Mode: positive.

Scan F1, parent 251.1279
105.0330 <34> C7H5O+
105.0694 <23> C8H9+
119.0850 <42> C9H11+
133.1007 <24> C10H13+
145.0281 <21>
145.1007 <100> C11H13+
147.1163 <23> C11H15+
159.1166 <43> C12H15+ (C2H4O4 lost)
163.0387 <28> C9H7O3+ (C5H12O lost)
163.1112 <71> C11H15O+ (C3H4O3 lost)
169.1005 <21> C13H13+ (CH6O4 lost)
173.0958 <27> C12H13O+ (C2H6O3 lost)
175.1113 <69> C12H15O+ (C2H4O3 lost)
187.1115 <88> C13H15O+ (CH2O2 + H2O lost)
189.1271 <61> C13H17O+ (CH2O3 lost)
203.1063 <25> C13H15O2+ (CH4O2 lost)
215.1065 <42> C14H15O2+ (2 H2O lost)
221.1168 <34> C13H17O3+ (CH2O lost)
Call: C14H19O4+; most likely C14H18O4 as [M+H]+. No structure assigned. Elutes at 9.4 min.

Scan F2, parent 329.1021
93.0690 <4> C7H9+
121.0642 <10> C8H9O+
125.0594 <5> C7H9O2+
137.0597 <3>
149.0593 <3>
175.0749 <3>
187.0746 <2>
212.9321 <2>
254.0567 <9>
269.0804 <7> C16H13O4+ (C2H4O2 lost)
282.0520 <16> C16H10O5+•
297.0755 <100> C17H13O5+ (CH4O lost)
Call: C18H17O6+; most likely C18H16O6 as [M+H]+. No structure assigned. Elutes at 9.6 min.
Possible structures for C18H16O6 [M+H]+ (probability): 0.17 COC(=O)c1c(-c2ccc(O)cc2OC)oc2cc(OC)ccc12; 0.03 COc1cc2c(cc1C1=Cc3ccc(O)cc3OC1OC)OCO2; 0.80 other

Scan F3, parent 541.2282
85.0280 <4> C4H5O2+
99.0438 <5> C5H7O2+
103.0383 <9> C4H7O3+
127.0383 <19> C6H7O3+
145.0493 <6> C6H9O4+
145.1011 <7> C11H13+
161.1311 <4> C12H17+
163.1111 <4> C11H15O+
171.1167 <9> C13H15+
173.1319 <8> C13H17+
189.1270 <4> C13H17O+
205.1225 <6> C13H17O2+
217.1221 <88> C14H17O2+
235.1327 <100> C14H19O3+
235.1597 <4>
253.1435 <70> C14H21O4+
273.1844 <4> C18H25O2+
275.2011 <4>
Call: Composition C26H37O12+; not identified further. Class: Saccharolipids. Elutes at 9.7 min.

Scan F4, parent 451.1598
81.0335 <2>
85.0281 <5> C4H5O2+
97.0280 <4>
99.0435 <3>
109.0283 <3>
121.0282 <9> C7H5O2+
127.0388 <14> C6H7O3+
131.0490 <2>
141.0542 <8> C7H9O3+
149.0596 <30> C9H9O2+
153.0179 <6> C7H5O4+
153.0545 <100> C8H9O3+
163.0389 <4>
177.0546 <6> C10H9O3+
219.0663 <3>
261.0748 <2>
Call: Composition C22H27O10+; not identified further. Class: Flavonoids. Elutes at 9.4 min.

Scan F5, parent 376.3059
81.0697 <5> C6H9+
86.0597 <5> C4H8NO+
88.0752 <100> C4H10NO+
95.0851 <8> C7H11+
109.1009 <6> C8H13+
123.1167 <4>
133.1004 <3>
260.2376 <6>
266.2470 <3>
274.2544 <4>
278.2477 <18> C18H32NO+ (C2H10O4 lost)
292.2618 <7> C19H34NO+ (CH8O4 lost)
296.2586 <11>
304.2627 <7> C20H34NO+ (H8O4 lost)
322.2747 <12>
340.2854 <8>
358.2960 <7>
376.3044 <3> C20H42NO5+ (precursor)
Call: C20H42NO5+; most likely C20H41NO5 as [M+H]+. No structure assigned. Elutes at 9.8 min.

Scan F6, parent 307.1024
81.0331 <23> C5H5O+
85.0279 <52> C4H5O2+
93.0693 <7> C7H9+
97.0280 <22> C5H5O2+
99.0435 <54> C5H7O2+
103.0384 <85> C4H7O3+
109.0278 <24> C6H5O2+
127.0384 <100> C6H7O3+
145.0491 <5> C6H9O4+
152.1346 <4>
203.2499 <4>
219.0797 <3>
275.0720 <4>
303.0587 <4>
Call: Composition C12H19O9+; not identified further. Elutes at 9.4 min.
Possible structures (probability): 0.30 CC(O)(CC(=O)O)CC(=O)OCC1OC(O)C(O)C(O)C1O as [M+H-H2O]+; 0.04 OCC1=CC(O)C(O)C(OC2C(CO)OC(O)C(O)C2O)O1 as [M+H-H2O]+; 0.04 CC(=O)OCC1OC(OC2COC(=O)C2)C(O)C(O)C1O as [M+H]+ (in silico); 0.62 other

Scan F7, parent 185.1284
83.0781 <4>
96.0804 <36> C6H10N+ (C3H7NO2 lost)
98.0596 <100> C5H8NO+ (C4H9NO lost)
112.0752 <5> C6H10NO+ (C3H7NO lost)
124.1116 <50> C8H14N+ (CH3NO2 lost)
143.0730 <4>
Call: Composition C9H17N2O2+; not identified further. Elutes at 9.3 min.

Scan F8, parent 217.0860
91.0539 <7> C7H7+
115.0535 <5> C9H7+
116.0618 <7>
128.0617 <18>
129.0694 <28> C10H9+ (C3H4O3 lost)
131.0850 <13> C10H11+ (C3H2O3 lost)
144.0567 <25> C10H8O+•
156.0566 <16> C11H8O+•
157.0647 <10> C11H9O+ (C2H4O2 lost)
159.0802 <56> C11H11O+ (C2H2O2 lost)
161.0960 <11>
171.0441 <9>
172.0517 <100> C11H8O2+•
184.0522 <13> C12H8O2+•
185.0596 <5>
186.0670 <7>
187.0752 <27> C12H11O2+ (CH2O lost)
199.0750 <16> C13H11O2+ (H2O lost)
Call: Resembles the [M+H-H2O]+ spectrum of 1-[3-hydroxy-2-(2-hydroxypropan-2-yl)-2,3-dihydro-1-benzofuran-5-yl]ethanone (CC(=O)c1ccc2c(c1)C(O)C(C(C)(C)O)O2, m/z 219.1016); the precursor differs by -H2. Ion formula C13H13O3+. Treat the relationship as a lead only. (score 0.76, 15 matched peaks). Elutes at 9.5 min.

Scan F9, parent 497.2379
95.0852 <33> C7H11+
97.0280 <23> C5H5O2+
103.0386 <21> C4H7O3+
107.0850 <20> C8H11+
109.0279 <29> C6H5O2+
109.1007 <26> C8H13+
127.0386 <100> C6H7O3+
149.0959 <23> C10H13O+
149.1321 <24> C11H17+
151.1478 <27> C11H19+
163.1477 <22> C12H19+
165.1636 <20> C12H21+
175.1478 <64> C13H19+
191.1427 <42> C13H19O+
193.1584 <70> C13H21O+
209.1533 <29> C13H21O2+
229.1795 <31> C13H25O3+
285.2062 <54>
Call: Composition C25H37O10+; not identified further. This ion alone may not settle the call. Elutes at 9.4 min.

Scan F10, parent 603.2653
85.0281 <7> C4H5O2+
95.0854 <11> C7H11+
109.0282 <17> C6H5O2+
109.1010 <59> C8H13+
119.0853 <26> C9H11+
121.1010 <8> C9H13+
123.0803 <10> C8H11O+
127.0388 <32> C6H7O3+
133.1010 <18> C10H13+
135.1167 <91> C10H15+
137.0959 <18> C9H13O+
149.1322 <8> C11H17+
151.1116 <8> C10H15O+
151.1481 <16> C11H19+
175.1481 <72> C13H19+
193.1586 <100> C13H21O+
211.1693 <49> C13H23O2+
213.0393 <11> C9H9O6+
Call: Composition C28H43O14+; not identified further. Elutes at 9.4 min.

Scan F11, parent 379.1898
84.0440 <13> C4H6NO+
87.0263 <6> C4H7S+
88.0216 <5> C3H6NS+
88.0392 <9> C3H6NO2+
111.1164 <22> C8H15+
130.0496 <9> C5H8NO3+
136.9892 <5> C3H5O4S+
143.0887 <12> C8H15S+
161.0992 <100> C8H17OS+
171.0759 <6> C7H11N2O3+
186.1304 <5> C10H20NS+
215.1098 <10> C11H19O2S+
233.1208 <12>
Call: C16H31N2O6S+; most likely C16H30N2O6S as [M+H]+. No structure assigned. Class: Carboxylic acids and derivatives. Elutes at 9.8 min.

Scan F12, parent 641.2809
85.0280 <8> C4H5O2+
99.0436 <9> C5H7O2+
107.0852 <13> C8H11+
109.0280 <17> C6H5O2+
121.1004 <7> C9H13+
127.0386 <59> C6H7O3+
133.1008 <100> C10H13+
135.0799 <7> C9H11O+
137.0957 <71> C9H13O+
149.1321 <13> C11H17+
173.1322 <9> C13H17+
187.0597 <9> C8H11O5+
191.1427 <91> C13H19O+
253.0706 <17> C12H13O6+
299.0916 <31>
331.0820 <13>
332.0863 <12>
333.0872 <16>
Call: Composition C31H45O14+; not identified further. Elutes at 9.4 min.

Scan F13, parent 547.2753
81.0694 <36> C6H9+
85.0279 <50> C4H5O2+
85.0644 <35> C5H9O+
95.0850 <31> C7H11+
107.0850 <31> C8H11+
127.0385 <68> C6H7O3+
131.0852 <29> C10H11+
133.1008 <43> C10H13+
135.1164 <47> C10H15+
145.1008 <42> C11H13+
147.1165 <54> C11H15+
159.0285 <30> C6H7O5+
171.1164 <29> C13H15+
185.1323 <32> C14H17+
187.1479 <100> C14H19+
227.1791 <39> C17H23+
263.2009 <29>
299.0917 <41>
Call: Composition C26H43O12+; not identified further. Elutes at 9.7 min.

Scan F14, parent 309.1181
81.0694 <6> C6H9+
83.0488 <12> C5H7O+
85.0279 <100> C4H5O2+
93.0694 <7> C7H9+
95.0849 <6> C7H11+
97.0279 <6> C5H5O2+
107.0849 <6> C8H11+
109.0277 <7> C6H5O2+
109.0641 <5> C7H9O+
111.0435 <5> C6H7O2+
119.0850 <12> C9H11+
127.0384 <6> C6H7O3+
129.0542 <11> C6H9O3+
133.1009 <7> C10H13+
137.0956 <8> C9H13O+
145.1007 <6> C11H13+
165.0907 <5> C10H13O2+
171.1163 <5>
Call: Ion formula probably C12H21O9+. Elutes at 9.8 min.

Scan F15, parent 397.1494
81.0331 <8> C5H5O+
85.0279 <14> C4H5O2+
91.0538 <100> C7H7+
99.0436 <12> C5H7O2+
103.0385 <21> C4H7O3+
109.0280 <17> C6H5O2+
127.0385 <33> C6H7O3+
143.0840 <4>
203.7732 <3>
Call: Composition C19H25O9+; not identified further. Elutes at 9.4 min.
Possible structures (probability): 0.30 CC(O)(CC(=O)O)CC(=O)OCC1OC(OCc2ccccc2)C(O)C(O)C1O as [M+H-H2O]+; 0.12 CC(=O)OCC1OC(OCc2ccccc2)C(O)C(OC(C)=O)C1OC(C)=O as [M+H]+; 0.58 other

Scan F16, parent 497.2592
81.0694 <12> C6H9+
95.0850 <29> C7H11+
99.0800 <5> C6H11O+
109.1007 <11> C8H13+
119.0851 <7> C9H11+
133.1006 <8> C10H13+
135.1163 <7> C10H15+
141.0177 <5> C6H5O4+
147.1164 <9> C11H15+
149.1321 <6> C11H17+
151.1477 <21> C11H19+
175.1477 <78> C13H19+
193.1583 <100> C13H21O+
211.1690 <13> C13H23O2+
267.1952 <6> C16H27O3+
285.2059 <49> C16H29O4+
411.1996 <9> C21H31O8+ (CH10O4 lost)
453.2099 <19>
Call: C22H41O12+; most likely C22H40O12 as [M+H]+. No structure assigned. Class: Fatty Acyls. Elutes at 9.3 min.

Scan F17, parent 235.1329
105.0694 <24> C8H9+
117.0693 <10> C9H9+
119.0851 <26> C9H11+
129.0695 <11> C10H9+
131.0850 <23> C10H11+
142.0773 <13> C11H10+•
143.0851 <24> C11H11+ (C3H8O3 lost)
145.1007 <100> C11H13+ (C3H6O3 lost)
147.1164 <15> C11H15+ (C3H4O3 lost)
156.0930 <43> C12H12+•
157.1008 <43> C12H13+ (C2H6O3 lost)
159.1164 <35> C12H15+ (C2H4O3 lost)
163.1112 <15>
171.1165 <39> C13H15+ (CH2O2 + H2O lost)
173.1323 <22> C13H17+ (CH2O3 lost)
187.1113 <32>
199.1115 <6> C14H15O+ (2 H2O lost)
205.1222 <13> C13H17O2+ (CH2O lost)
Call: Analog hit: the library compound | CC1C(=O)CC2C3CCC(C(=O)O)C12CC3(C)CO | [M+H-H2O]+ | delta -14.0157 | -CH2. Ion formula C14H19O3+. The scaffold is a hypothesis. Elutes at 9.3 min.

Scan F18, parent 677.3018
85.0280 <19> C4H5O2+
97.0281 <12> C5H5O2+
99.0436 <9> C5H7O2+
103.0384 <19> C4H7O3+
107.0849 <10> C8H11+
109.0280 <22> C6H5O2+
127.0385 <83> C6H7O3+
133.1007 <95> C10H13+
135.0799 <9> C9H11O+
137.0957 <64> C9H13O+
145.0491 <20> C6H9O4+
149.1320 <21> C11H17+
173.1321 <11> C13H17+
187.0602 <17> C8H11O5+
191.1428 <100> C13H19O+
253.0698 <9> C12H13O6+
271.0814 <16>
415.1248 <10>
Call: C31H49O16+; most likely C31H48O16 as [M+H]+. No structure assigned. Elutes at 9.4 min.
Possible structures for C31H48O16 [M+H]+ (probability): 0.11 CC1=CC(=O)CC(C)(C)C1C=CC(C)OC1OC(COC(=O)CC(C)(O)CC(=O)O)C(O)C(O)C1OC1OC(CO)C(O)C(O)C1O (in silico); 0.89 other

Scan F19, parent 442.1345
83.0488 <7> C5H7O+
85.0280 <100> C4H5O2+
93.0695 <17> C7H9+
97.0279 <6> C5H5O2+
109.0279 <4>
109.0643 <17> C7H9O+
111.0438 <7> C6H7O2+
119.0487 <20> C8H7O+
121.0640 <4> C8H9O+
127.0386 <13> C6H7O3+
129.0542 <46> C6H9O3+
137.0593 <50> C8H9O2+
145.0491 <9> C6H9O4+
147.0437 <25> C9H7O2+
147.0648 <9> C6H11O4+
165.0543 <4>
216.0655 <7> C12H10NO3+
292.1169 <6> C15H18NO5+
Call: Formula C19H20O11 ([M+NH4]+), rings plus double bonds: 10. No structure assigned. Elutes at 9.8 min.

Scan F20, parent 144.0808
91.0539 <10> C7H7+ (C3H3N lost)
115.0538 <24> C9H7+ (CH3N lost)
117.0694 <39> C9H9+ (HCN lost)
144.0804 <100> C10H10N+ (precursor)
Call: Composition C10H10N+; not identified further. Elutes at 9.3 min.

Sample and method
Species: Sorghum bicolor
MS platform: Orbitrap Fusion
Preparation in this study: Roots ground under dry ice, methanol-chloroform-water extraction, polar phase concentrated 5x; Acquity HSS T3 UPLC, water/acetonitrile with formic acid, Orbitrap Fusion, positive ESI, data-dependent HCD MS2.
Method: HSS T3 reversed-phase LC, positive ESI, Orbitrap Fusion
Material: root
Strain: accession PI29
Project: Sorghum Root Metabolomics
